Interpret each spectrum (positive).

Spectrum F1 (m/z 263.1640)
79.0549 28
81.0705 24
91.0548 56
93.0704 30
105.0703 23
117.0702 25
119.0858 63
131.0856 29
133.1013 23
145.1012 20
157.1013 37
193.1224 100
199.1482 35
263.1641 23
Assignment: The ion is C16H23O3+. Elutes at 9.6 min.
Fragment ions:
  263.1641 = C16H23O3+ precursor
  199.1482 = C15H19+ loss of CH2O2 + H2O
  193.1224 = C12H17O2+ loss of C4H6O
  157.1013 = C12H13+ loss of C4H10O3
  145.1012 = C11H13+ loss of C5H10O3
  133.1013 = C10H13+ loss of C6H10O3
  131.0856 = C10H11+ loss of C6H12O3
  119.0858 = C9H11+ loss of C7H12O3
  117.0702 = C9H9+ loss of C7H14O3
  105.0703 = C8H9+ loss of C8H14O3
  93.0704 = C7H9+ loss of C9H14O3
  91.0548 = C7H7+ loss of C9H16O3
  81.0705 = C6H9+ loss of C10H14O3
  79.0549 = C6H7+ loss of C10H16O3

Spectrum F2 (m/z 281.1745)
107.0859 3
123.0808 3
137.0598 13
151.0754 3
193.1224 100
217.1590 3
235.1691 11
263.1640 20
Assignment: The ion is C16H25O4+. Elutes at 9.6 min.
Fragment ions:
  263.1640 = C16H23O3+ loss of H2O
  235.1691 = C15H23O2+ loss of CH2O2
  193.1224 = C12H17O2+ loss of C4H8O2
  137.0598 = C8H9O2+ loss of C8H16O2

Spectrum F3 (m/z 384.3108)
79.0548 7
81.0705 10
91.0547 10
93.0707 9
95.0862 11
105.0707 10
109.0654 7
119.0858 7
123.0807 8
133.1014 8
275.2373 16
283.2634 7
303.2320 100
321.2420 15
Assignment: The ion is C22H42NO4+. Elutes at 9.6 min.
Fragment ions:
  303.2320 = C20H31O2+ loss of C2H11NO2
  283.2634 = C18H35O2+ loss of C4H7NO2
  275.2373 = C19H31O+ loss of C3H11NO3
  133.1014 = C10H13+
  123.0807 = C8H11O+
  119.0858 = C9H11+
  109.0654 = C7H9O+
  105.0707 = C8H9+
  95.0862 = C7H11+
  93.0707 = C7H9+
  91.0547 = C7H7+
  81.0705 = C6H9+
  79.0548 = C6H7+

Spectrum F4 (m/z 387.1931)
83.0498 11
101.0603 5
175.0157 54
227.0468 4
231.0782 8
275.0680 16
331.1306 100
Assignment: The ion is C21H32KO4+. This ion alone may not settle the call. Elutes at 9.6 min.
Fragment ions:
  331.1306 = C17H24KO4+ loss of C4H8
  275.0680 = C13H16KO4+ loss of C8H16
  231.0782 = C12H16KO2+ loss of C9H16O2
  227.0468 = C12H12KO2+ loss of C9H20O2
  175.0157 = C8H8KO2+
  101.0603 = C5H9O2+
  83.0498 = C5H7O+

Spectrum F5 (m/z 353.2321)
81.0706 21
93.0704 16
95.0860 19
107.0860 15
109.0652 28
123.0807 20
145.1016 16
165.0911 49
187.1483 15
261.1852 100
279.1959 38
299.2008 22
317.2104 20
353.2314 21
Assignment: The ion is C20H33O5+. Elutes at 9.6 min.
Fragment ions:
  353.2314 = C20H33O5+ precursor
  299.2008 = C20H27O2+ loss of 3 H2O
  279.1959 = C17H27O3+ loss of C3H6O2
  261.1852 = C17H25O2+ loss of C3H8O3
  187.1483 = C14H19+ loss of C6H14O5
  165.0911 = C10H13O2+ loss of C10H20O3
  145.1016 = C11H13+
  123.0807 = C8H11O+
  109.0652 = C7H9O+
  107.0860 = C8H11+
  95.0860 = C7H11+
  93.0704 = C7H9+
  81.0706 = C6H9+

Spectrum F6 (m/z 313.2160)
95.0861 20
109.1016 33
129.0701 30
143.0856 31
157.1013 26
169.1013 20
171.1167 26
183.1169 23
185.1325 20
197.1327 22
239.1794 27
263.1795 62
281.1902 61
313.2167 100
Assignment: The ion is C21H29O2+. Elutes at 9.7 min.
Fragment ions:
  313.2167 = C21H29O2+ precursor
  281.1902 = C20H25O+ loss of CH4O
  263.1795 = C20H23+ loss of CH6O2
  239.1794 = C18H23+ loss of C3H6O2
  197.1327 = C15H17+ loss of C6H12O2
  185.1325 = C14H17+ loss of C7H12O2
  183.1169 = C14H15+ loss of C7H14O2
  171.1167 = C13H15+ loss of C8H14O2
  169.1013 = C13H13+ loss of C8H16O2
  157.1013 = C12H13+ loss of C9H16O2
  143.0856 = C11H11+ loss of C10H18O2
  129.0701 = C10H9+ loss of C11H20O2
  109.1016 = C8H13+
  95.0861 = C7H11+

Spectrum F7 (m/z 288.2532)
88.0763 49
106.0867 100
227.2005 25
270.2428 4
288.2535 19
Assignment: [M+H]+ of C16H33NO3: Lauryl diethanolamide, CCCCCCCCCCCC(=O)N(CCO)CCO, or an isomer much like it. Likely class: Fatty Acyls. Elutes at 9.7 min.
Fragment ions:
  288.2535 = C16H34NO3+ precursor
  270.2428 = C16H32NO2+ loss of H2O
  227.2005 = C14H27O2+ loss of C2H7NO
  106.0867 = C4H12NO2+ loss of C12H22O
  88.0763 = C4H10NO+
Structure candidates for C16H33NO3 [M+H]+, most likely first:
  Lauryl diethanolamide, CCCCCCCCCCCC(=O)N(CCO)CCO, p=0.16
  something else, p=0.84

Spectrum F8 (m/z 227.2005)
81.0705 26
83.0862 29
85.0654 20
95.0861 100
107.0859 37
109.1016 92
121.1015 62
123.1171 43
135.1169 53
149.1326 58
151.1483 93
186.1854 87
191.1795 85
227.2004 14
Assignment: The ion is C14H27O2+. May be an in-source fragment of F7. Elutes at 9.7 min.
Fragment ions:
  227.2004 = C14H27O2+ precursor
  191.1795 = C14H23+ loss of 2 H2O
  151.1483 = C11H19+ loss of C3H8O2
  149.1326 = C11H17+ loss of C3H10O2
  123.1171 = C9H15+ loss of C5H12O2
  121.1015 = C9H13+ loss of C5H14O2
  109.1016 = C8H13+ loss of C6H14O2
  107.0859 = C8H11+ loss of C6H16O2
  95.0861 = C7H11+ loss of C7H16O2
  85.0654 = C5H9O+ loss of C9H18O
  83.0862 = C6H11+ loss of C8H16O2
  81.0705 = C6H9+ loss of C8H18O2

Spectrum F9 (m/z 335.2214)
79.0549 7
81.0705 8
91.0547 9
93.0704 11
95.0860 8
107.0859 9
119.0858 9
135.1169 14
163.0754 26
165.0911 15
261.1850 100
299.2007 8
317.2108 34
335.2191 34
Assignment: C20H31O4+; most likely C20H30O4 as [M+H]+. No structure assigned. Elutes at 9.7 min.
Fragment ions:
  335.2191 = C20H31O4+ precursor
  299.2007 = C20H27O2+ loss of 2 H2O
  261.1850 = C17H25O2+ loss of C3H6O2
  165.0911 = C10H13O2+ loss of C10H18O2
  163.0754 = C10H11O2+ loss of C10H20O2
  135.1169 = C10H15+
  119.0858 = C9H11+
  107.0859 = C8H11+
  95.0860 = C7H11+
  93.0704 = C7H9+
  91.0547 = C7H7+
  81.0705 = C6H9+
  79.0549 = C6H7+

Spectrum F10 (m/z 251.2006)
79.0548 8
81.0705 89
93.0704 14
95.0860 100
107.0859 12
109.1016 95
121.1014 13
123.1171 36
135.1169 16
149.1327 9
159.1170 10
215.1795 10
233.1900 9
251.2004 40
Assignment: The ion is C16H27O2+. Likely class: Fatty Acyls. Elutes at 9.7 min.
Fragment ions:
  251.2004 = C16H27O2+ precursor
  233.1900 = C16H25O+ loss of H2O
  215.1795 = C16H23+ loss of 2 H2O
  149.1327 = C11H17+ loss of C5H10O2
  135.1169 = C10H15+ loss of C6H12O2
  123.1171 = C9H15+ loss of C7H12O2
  121.1014 = C9H13+ loss of C7H14O2
  109.1016 = C8H13+ loss of C8H14O2
  107.0859 = C8H11+ loss of C8H16O2
  95.0860 = C7H11+ loss of C9H16O2
  93.0704 = C7H9+ loss of C9H18O2
  81.0705 = C6H9+ loss of C10H18O2
  79.0548 = C6H7+ loss of C10H20O2

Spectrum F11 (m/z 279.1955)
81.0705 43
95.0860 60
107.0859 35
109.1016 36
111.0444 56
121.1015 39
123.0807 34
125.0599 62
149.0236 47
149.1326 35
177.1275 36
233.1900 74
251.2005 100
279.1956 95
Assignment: The ion is C17H27O3+. Elutes at 9.7 min.
Fragment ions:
  279.1956 = C17H27O3+ precursor
  251.2005 = C16H27O2+ loss of CO
  233.1900 = C16H25O+ loss of CH2O2
  177.1275 = C12H17O+ loss of C5H10O2
  149.1326 = C11H17+ loss of C6H10O3
  125.0599 = C7H9O2+ loss of C10H18O
  123.0807 = C8H11O+ loss of C9H16O2
  121.1015 = C9H13+ loss of C8H14O3
  111.0444 = C6H7O2+ loss of C11H20O
  109.1016 = C8H13+ loss of C9H14O3
  107.0859 = C8H11+ loss of C9H16O3
  95.0860 = C7H11+ loss of C10H16O3
  81.0705 = C6H9+ loss of C11H18O3

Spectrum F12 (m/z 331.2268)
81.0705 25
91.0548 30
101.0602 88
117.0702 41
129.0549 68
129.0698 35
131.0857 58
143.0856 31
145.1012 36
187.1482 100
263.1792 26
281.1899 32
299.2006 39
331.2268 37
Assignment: The ion is C21H31O3+. Elutes at 9.8 min.
Fragment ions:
  331.2268 = C21H31O3+ precursor
  299.2006 = C20H27O2+ loss of CH4O
  281.1899 = C20H25O+ loss of CH6O2
  187.1482 = C14H19+ loss of C7H12O3
  145.1012 = C11H13+ loss of C10H18O3
  143.0856 = C11H11+ loss of C10H20O3
  131.0857 = C10H11+
  129.0698 = C10H9+
  129.0549 = C6H9O3+
  117.0702 = C9H9+
  101.0602 = C5H9O2+
  91.0548 = C7H7+
  81.0705 = C6H9+

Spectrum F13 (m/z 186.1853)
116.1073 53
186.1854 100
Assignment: C11H24NO+; most likely C11H23NO as [M+H]+. No structure assigned. Elutes at 9.8 min.
Fragment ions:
  186.1854 = C11H24NO+ precursor
  116.1073 = C6H14NO+ loss of C5H10
Structure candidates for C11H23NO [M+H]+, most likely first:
  4-methyl-N-(2-methylbutyl)pentanamide, CCC(C)CNC(=O)CCC(C)C, p=0.18
  CCC(C)CNC(=O)C(C)C(C)C (in silico), p=0.07
  N-[(2S)-2-methylbutyl]hexanamide, CCCCCC(=O)NCC(C)CC, p=0.03
  something else, p=0.72

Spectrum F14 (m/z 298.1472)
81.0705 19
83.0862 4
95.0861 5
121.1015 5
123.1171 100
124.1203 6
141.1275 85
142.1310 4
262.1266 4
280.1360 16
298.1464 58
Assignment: Ion formula probably C15H24NO3S+. Elutes at 9.8 min.
Fragment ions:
  298.1464 = C15H24NO3S+ precursor
  141.1275 = C9H17O+ loss of C6H7NO2S
  123.1171 = C9H15+ loss of C6H9NO3S
  121.1015 = C9H13+ loss of C6H11NO3S
  95.0861 = C7H11+
  83.0862 = C6H11+
  81.0705 = C6H9+

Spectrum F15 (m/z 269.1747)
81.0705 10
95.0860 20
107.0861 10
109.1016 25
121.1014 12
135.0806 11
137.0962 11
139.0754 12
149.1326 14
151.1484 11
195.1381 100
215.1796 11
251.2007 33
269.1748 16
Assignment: The ion is C15H25O4+. Elutes at 9.8 min.
Fragment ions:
  269.1748 = C15H25O4+ precursor
  195.1381 = C12H19O2+ loss of C3H6O2
  151.1484 = C11H19+ loss of C4H6O4
  149.1326 = C11H17+ loss of C4H8O4
  139.0754 = C8H11O2+ loss of C7H14O2
  137.0962 = C9H13O+ loss of C6H12O3
  135.0806 = C9H11O+ loss of C6H14O3
  121.1014 = C9H13+ loss of C6H12O4
  109.1016 = C8H13+ loss of C7H12O4
  107.0861 = C8H11+ loss of C7H14O4
  95.0860 = C7H11+ loss of C8H14O4
  81.0705 = C6H9+ loss of C9H16O4

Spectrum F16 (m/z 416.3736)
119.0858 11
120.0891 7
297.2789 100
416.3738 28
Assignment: The ion is C24H50NO4+. Elutes at 9.9 min.
Fragment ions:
  416.3738 = C24H50NO4+ precursor
  297.2789 = C19H37O2+ loss of C5H13NO2
  119.0858 = C9H11+

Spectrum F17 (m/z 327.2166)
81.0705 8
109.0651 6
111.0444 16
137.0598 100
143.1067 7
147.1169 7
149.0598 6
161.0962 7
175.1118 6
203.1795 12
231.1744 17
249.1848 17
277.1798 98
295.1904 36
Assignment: The ion is C18H31O5+. Elutes at 9.9 min.
Fragment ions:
  295.1904 = C17H27O4+ loss of CH4O
  277.1798 = C17H25O3+ loss of CH6O2
  249.1848 = C16H25O2+ loss of C2H6O3
  231.1744 = C16H23O+ loss of C2H8O4
  203.1795 = C15H23+ loss of C3H8O5
  175.1118 = C12H15O+ loss of C6H16O4
  161.0962 = C11H13O+ loss of C7H18O4
  149.0598 = C9H9O2+ loss of C9H22O3
  147.1169 = C11H15+ loss of C7H16O5
  143.1067 = C8H15O2+ loss of C10H16O3
  137.0598 = C8H9O2+ loss of C10H22O3
  111.0444 = C6H7O2+
  109.0651 = C7H9O+
  81.0705 = C6H9+

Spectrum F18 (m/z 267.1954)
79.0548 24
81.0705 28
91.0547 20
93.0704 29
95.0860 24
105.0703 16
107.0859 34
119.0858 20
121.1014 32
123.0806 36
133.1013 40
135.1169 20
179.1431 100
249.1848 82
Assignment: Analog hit: FA 18:3;O | [M+H]+ | delta -28.0313 | -C2H4. Ion C16H27O3+, neutral C16H26O3. The scaffold is a hypothesis. Elutes at 9.9 min.
Fragment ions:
  249.1848 = C16H25O2+ loss of H2O
  179.1431 = C12H19O+ loss of C4H8O2
  135.1169 = C10H15+ loss of C6H12O3
  133.1013 = C10H13+ loss of C6H14O3
  123.0806 = C8H11O+ loss of C8H16O2
  121.1014 = C9H13+ loss of C7H14O3
  119.0858 = C9H11+ loss of C7H16O3
  107.0859 = C8H11+ loss of C8H16O3
  105.0703 = C8H9+ loss of C8H18O3
  95.0860 = C7H11+ loss of C9H16O3
  93.0704 = C7H9+ loss of C9H18O3
  91.0547 = C7H7+ loss of C9H20O3
  81.0705 = C6H9+ loss of C10H18O3
  79.0548 = C6H7+ loss of C10H20O3

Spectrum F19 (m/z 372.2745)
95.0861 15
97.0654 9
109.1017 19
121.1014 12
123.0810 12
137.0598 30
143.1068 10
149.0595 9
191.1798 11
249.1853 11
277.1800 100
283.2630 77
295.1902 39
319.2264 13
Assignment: C20H38NO5+; most likely C20H34O5 as [M+NH4]+. No structure assigned. Elutes at 9.9 min.
Fragment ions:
  283.2630 = C18H35O2+ loss of C2H3NO3
  277.1800 = C17H25O3+ loss of C3H13NO2
  191.1798 = C14H23+ loss of C6H15NO5
  149.0595 = C9H9O2+
  143.1068 = C8H15O2+
  137.0598 = C8H9O2+
  123.0810 = C8H11O+
  121.1014 = C9H13+
  109.1017 = C8H13+
  97.0654 = C6H9O+
  95.0861 = C7H11+

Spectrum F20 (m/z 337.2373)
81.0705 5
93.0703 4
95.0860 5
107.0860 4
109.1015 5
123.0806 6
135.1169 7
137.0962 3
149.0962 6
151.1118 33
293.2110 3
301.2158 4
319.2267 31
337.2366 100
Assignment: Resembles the [M+H-2H2O]+ spectrum of FA 18:2;O3 (m/z 293.2111); the precursor differs by +C2H4O. That gives C20H33O4+. The link is tentative. Elutes at 10.0 min.
Fragment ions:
  337.2366 = C20H33O4+ precursor
  319.2267 = C20H31O3+ loss of H2O
  293.2110 = C18H29O3+ loss of C2H4O
  151.1118 = C10H15O+ loss of C10H18O3
  149.0962 = C10H13O+ loss of C10H20O3
  137.0962 = C9H13O+
  135.1169 = C10H15+
  123.0806 = C8H11O+
  109.1015 = C8H13+
  107.0860 = C8H11+
  95.0860 = C7H11+
  93.0703 = C7H9+
  81.0705 = C6H9+

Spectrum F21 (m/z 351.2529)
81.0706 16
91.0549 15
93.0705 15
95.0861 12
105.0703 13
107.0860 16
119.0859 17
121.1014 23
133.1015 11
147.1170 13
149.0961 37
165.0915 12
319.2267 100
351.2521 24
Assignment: C21H35O4+; most likely C21H34O4 as [M+H]+. No structure assigned. Elutes at 10.0 min.
Fragment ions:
  351.2521 = C21H35O4+ precursor
  319.2267 = C20H31O3+ loss of CH4O
  165.0915 = C10H13O2+ loss of C11H22O2
  149.0961 = C10H13O+
  147.1170 = C11H15+
  133.1015 = C10H13+
  121.1014 = C9H13+
  119.0859 = C9H11+
  107.0860 = C8H11+
  105.0703 = C8H9+
  95.0861 = C7H11+
  93.0705 = C7H9+
  91.0549 = C7H7+
  81.0706 = C6H9+

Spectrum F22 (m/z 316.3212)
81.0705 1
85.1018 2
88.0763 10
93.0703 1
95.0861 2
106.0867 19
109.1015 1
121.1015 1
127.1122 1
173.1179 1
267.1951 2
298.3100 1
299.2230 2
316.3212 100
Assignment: The ion is C19H42NO2+. Elutes at 10.0 min.
Fragment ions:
  316.3212 = C19H42NO2+ precursor
  127.1122 = C8H15O+ loss of C11H27NO
  121.1015 = C9H13+ loss of C10H29NO2
  109.1015 = C8H13+
  95.0861 = C7H11+
  93.0703 = C7H9+
  85.1018 = C6H13+
  81.0705 = C6H9+

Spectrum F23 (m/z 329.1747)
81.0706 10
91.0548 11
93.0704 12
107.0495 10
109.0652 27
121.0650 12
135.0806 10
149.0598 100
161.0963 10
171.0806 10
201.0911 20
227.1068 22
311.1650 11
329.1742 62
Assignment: The ion is C20H25O4+. Elutes at 10.1 min.
Fragment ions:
  329.1742 = C20H25O4+ precursor
  311.1650 = C20H23O3+ loss of H2O
  227.1068 = C15H15O2+ loss of C5H10O2
  201.0911 = C13H13O2+ loss of C7H12O2
  171.0806 = C12H11O+ loss of C8H14O3
  161.0963 = C11H13O+ loss of C9H12O3
  149.0598 = C9H9O2+ loss of C11H16O2
  135.0806 = C9H11O+ loss of C11H14O3
  121.0650 = C8H9O+
  109.0652 = C7H9O+
  107.0495 = C7H7O+
  93.0704 = C7H9+
  91.0548 = C7H7+
  81.0706 = C6H9+

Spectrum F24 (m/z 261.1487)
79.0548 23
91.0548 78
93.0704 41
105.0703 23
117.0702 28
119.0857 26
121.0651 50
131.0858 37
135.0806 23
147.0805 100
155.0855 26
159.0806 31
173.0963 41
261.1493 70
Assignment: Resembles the [M+H]+ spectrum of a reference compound (CCCCC=CC=CC1=C(C=CCCCCC(=O)O)CCC1=O, m/z 317.2111); the precursor differs by -C4H8. That gives C16H20O3 ([M+H]+). Treat the relationship as a lead only. Elutes at 10.1 min.
Fragment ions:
  261.1493 = C16H21O3+ precursor
  173.0963 = C12H13O+ loss of C4H8O2
  159.0806 = C11H11O+ loss of C5H10O2
  155.0855 = C12H11+ loss of C4H10O3
  147.0805 = C10H11O+ loss of C6H10O2
  135.0806 = C9H11O+ loss of C7H10O2
  131.0858 = C10H11+ loss of C6H10O3
  121.0651 = C8H9O+ loss of C8H12O2
  119.0857 = C9H11+ loss of C7H10O3
  117.0702 = C9H9+ loss of C7H12O3
  105.0703 = C8H9+ loss of C8H12O3
  93.0704 = C7H9+ loss of C9H12O3
  91.0548 = C7H7+ loss of C9H14O3
  79.0548 = C6H7+ loss of C10H14O3

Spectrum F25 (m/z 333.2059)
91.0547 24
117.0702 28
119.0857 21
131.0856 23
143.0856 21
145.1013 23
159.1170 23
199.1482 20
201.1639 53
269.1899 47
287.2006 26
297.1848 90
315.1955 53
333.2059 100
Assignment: The ion is C20H29O4+. Elutes at 10.1 min.
Fragment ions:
  333.2059 = C20H29O4+ precursor
  315.1955 = C20H27O3+ loss of H2O
  297.1848 = C20H25O2+ loss of 2 H2O
  287.2006 = C19H27O2+ loss of CH2O2
  269.1899 = C19H25O+ loss of CH2O2 + H2O
  201.1639 = C15H21+ loss of C5H8O4
  199.1482 = C15H19+ loss of C5H10O4
  159.1170 = C12H15+ loss of C8H14O4
  145.1013 = C11H13+ loss of C9H16O4
  143.0856 = C11H11+ loss of C9H18O4
  131.0856 = C10H11+
  119.0857 = C9H11+
  117.0702 = C9H9+
  91.0547 = C7H7+

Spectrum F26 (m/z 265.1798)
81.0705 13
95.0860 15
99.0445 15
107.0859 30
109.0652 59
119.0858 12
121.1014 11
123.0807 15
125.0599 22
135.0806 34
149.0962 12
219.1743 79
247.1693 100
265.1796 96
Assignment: The ion is C16H25O3+. Elutes at 10.1 min.
Fragment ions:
  265.1796 = C16H25O3+ precursor
  247.1693 = C16H23O2+ loss of H2O
  219.1743 = C15H23O+ loss of CH2O2
  149.0962 = C10H13O+ loss of C6H12O2
  135.0806 = C9H11O+ loss of C7H14O2
  125.0599 = C7H9O2+ loss of C9H16O
  123.0807 = C8H11O+ loss of C8H14O2
  121.1014 = C9H13+ loss of C7H12O3
  119.0858 = C9H11+ loss of C7H14O3
  109.0652 = C7H9O+ loss of C9H16O2
  107.0859 = C8H11+ loss of C8H14O3
  99.0445 = C5H7O2+ loss of C11H18O
  95.0860 = C7H11+ loss of C9H14O3
  81.0705 = C6H9+ loss of C10H16O3

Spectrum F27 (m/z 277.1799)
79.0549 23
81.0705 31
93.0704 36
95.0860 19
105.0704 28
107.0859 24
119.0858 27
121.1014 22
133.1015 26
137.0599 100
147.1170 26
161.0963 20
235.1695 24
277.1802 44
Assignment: The ion is C17H25O3+. Elutes at 10.2 min.
Fragment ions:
  277.1802 = C17H25O3+ precursor
  235.1695 = C15H23O2+ loss of C2H2O
  161.0963 = C11H13O+ loss of C6H12O2
  147.1170 = C11H15+ loss of C6H10O3
  137.0599 = C8H9O2+ loss of C9H16O
  133.1015 = C10H13+ loss of C7H12O3
  121.1014 = C9H13+ loss of C8H12O3
  119.0858 = C9H11+ loss of C8H14O3
  107.0859 = C8H11+ loss of C9H14O3
  105.0704 = C8H9+ loss of C9H16O3
  95.0860 = C7H11+ loss of C10H14O3
  93.0704 = C7H9+ loss of C10H16O3
  81.0705 = C6H9+ loss of C11H16O3
  79.0549 = C6H7+ loss of C11H18O3

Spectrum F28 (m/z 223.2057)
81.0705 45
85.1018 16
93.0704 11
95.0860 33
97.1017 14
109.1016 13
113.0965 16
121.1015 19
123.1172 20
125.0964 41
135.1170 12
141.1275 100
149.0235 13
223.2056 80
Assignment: The ion is C15H27O+. Elutes at 10.2 min.
Fragment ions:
  223.2056 = C15H27O+ precursor
  141.1275 = C9H17O+ loss of C6H10
  135.1170 = C10H15+ loss of C5H12O
  125.0964 = C8H13O+ loss of C7H14
  123.1172 = C9H15+ loss of C6H12O
  121.1015 = C9H13+ loss of C6H14O
  113.0965 = C7H13O+ loss of C8H14
  109.1016 = C8H13+ loss of C7H14O
  97.1017 = C7H13+ loss of C8H14O
  95.0860 = C7H11+ loss of C8H16O
  93.0704 = C7H9+ loss of C8H18O
  85.1018 = C6H13+ loss of C9H14O
  81.0705 = C6H9+ loss of C9H18O

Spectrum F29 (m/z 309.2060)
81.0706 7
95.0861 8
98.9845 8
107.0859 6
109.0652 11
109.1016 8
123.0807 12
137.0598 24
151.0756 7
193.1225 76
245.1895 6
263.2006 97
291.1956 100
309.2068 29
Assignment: The ion is C18H29O4+. Elutes at 10.2 min.
Fragment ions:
  309.2068 = C18H29O4+ precursor
  291.1956 = C18H27O3+ loss of H2O
  263.2006 = C17H27O2+ loss of CH2O2
  193.1225 = C12H17O2+ loss of C6H12O2
  151.0756 = C9H11O2+ loss of C9H18O2
  137.0598 = C8H9O2+ loss of C10H20O2
  123.0807 = C8H11O+ loss of C10H18O3
  109.1016 = C8H13+
  109.0652 = C7H9O+
  107.0859 = C8H11+
  95.0861 = C7H11+
  81.0706 = C6H9+

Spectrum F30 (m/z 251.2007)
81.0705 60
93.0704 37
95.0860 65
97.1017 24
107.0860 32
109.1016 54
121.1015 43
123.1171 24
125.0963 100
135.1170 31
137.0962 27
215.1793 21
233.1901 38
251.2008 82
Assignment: The ion is C16H27O2+. Elutes at 10.2 min.
Fragment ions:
  251.2008 = C16H27O2+ precursor
  233.1901 = C16H25O+ loss of H2O
  215.1793 = C16H23+ loss of 2 H2O
  137.0962 = C9H13O+ loss of C7H14O
  135.1170 = C10H15+ loss of C6H12O2
  125.0963 = C8H13O+ loss of C8H14O
  123.1171 = C9H15+ loss of C7H12O2
  121.1015 = C9H13+ loss of C7H14O2
  109.1016 = C8H13+ loss of C8H14O2
  107.0860 = C8H11+ loss of C8H16O2
  97.1017 = C7H13+ loss of C9H14O2
  95.0860 = C7H11+ loss of C9H16O2
  93.0704 = C7H9+ loss of C9H18O2
  81.0705 = C6H9+ loss of C10H18O2

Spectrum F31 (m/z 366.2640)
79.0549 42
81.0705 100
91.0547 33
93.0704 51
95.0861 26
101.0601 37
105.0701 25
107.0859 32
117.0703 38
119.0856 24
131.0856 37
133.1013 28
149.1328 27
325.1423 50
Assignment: C21H36NO4+; most likely C21H32O4 as [M+NH4]+. No structure assigned. Elutes at 10.2 min.
Fragment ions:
  149.1328 = C11H17+
  133.1013 = C10H13+
  131.0856 = C10H11+
  119.0856 = C9H11+
  117.0703 = C9H9+
  107.0859 = C8H11+
  105.0701 = C8H9+
  101.0601 = C5H9O2+
  95.0861 = C7H11+
  93.0704 = C7H9+
  91.0547 = C7H7+
  81.0705 = C6H9+
  79.0549 = C6H7+

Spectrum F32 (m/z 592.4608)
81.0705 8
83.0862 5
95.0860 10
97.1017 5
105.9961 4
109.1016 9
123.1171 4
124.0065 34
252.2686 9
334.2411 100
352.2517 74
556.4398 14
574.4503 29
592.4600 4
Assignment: C32H66NO6S+; most likely C32H65NO6S as [M+H]+. No structure assigned. Likely class: Fatty Acyls. Elutes at 10.2 min.
Fragment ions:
  592.4600 = C32H66NO6S+ precursor
  574.4503 = C32H64NO5S+ loss of H2O
  556.4398 = C32H62NO4S+ loss of 2 H2O
  352.2517 = C17H38NO4S+
  334.2411 = C17H36NO3S+
  252.2686 = C17H34N+
  124.0065 = C2H6NO3S+
  123.1171 = C9H15+
  109.1016 = C8H13+
  97.1017 = C7H13+
  95.0860 = C7H11+
  83.0862 = C6H11+
  81.0705 = C6H9+
Structure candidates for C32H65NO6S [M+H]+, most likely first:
  CC(C)CCCCCCCCCCCC(O)C(CS(=O)(=O)O)NC(=O)C(O)CCCCCCCCCCC(C)C, p=0.23
  CCCCCCCCCCCCCCC(O)C(CS(=O)(=O)O)NC(=O)C(O)CCCCCCCCCCCCC, p=0.03
  something else, p=0.74

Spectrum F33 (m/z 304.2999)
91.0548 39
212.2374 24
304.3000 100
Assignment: The ion is C21H38N+. Likely class: Benzene and substituted derivatives. Elutes at 10.3 min.
Fragment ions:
  304.3000 = C21H38N+ precursor
  212.2374 = C14H30N+ loss of C7H8
  91.0548 = C7H7+

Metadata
Source: Pseudo-nitzschia antarctica
Mass spectrometer: Q Exactive
Preparation in this study: Cells extracted with 20% MeOH; supernatants enriched and desalted by PPL solid phase extraction. Q Exactive, top5 DDA MS/MS, positive mode.
Method: Q Exactive, positive mode, top5 DDA
Extract: 20% methanol
Material: cell extract
Data set: Pseudonitzschia Cell Extracts 191228
MassIVE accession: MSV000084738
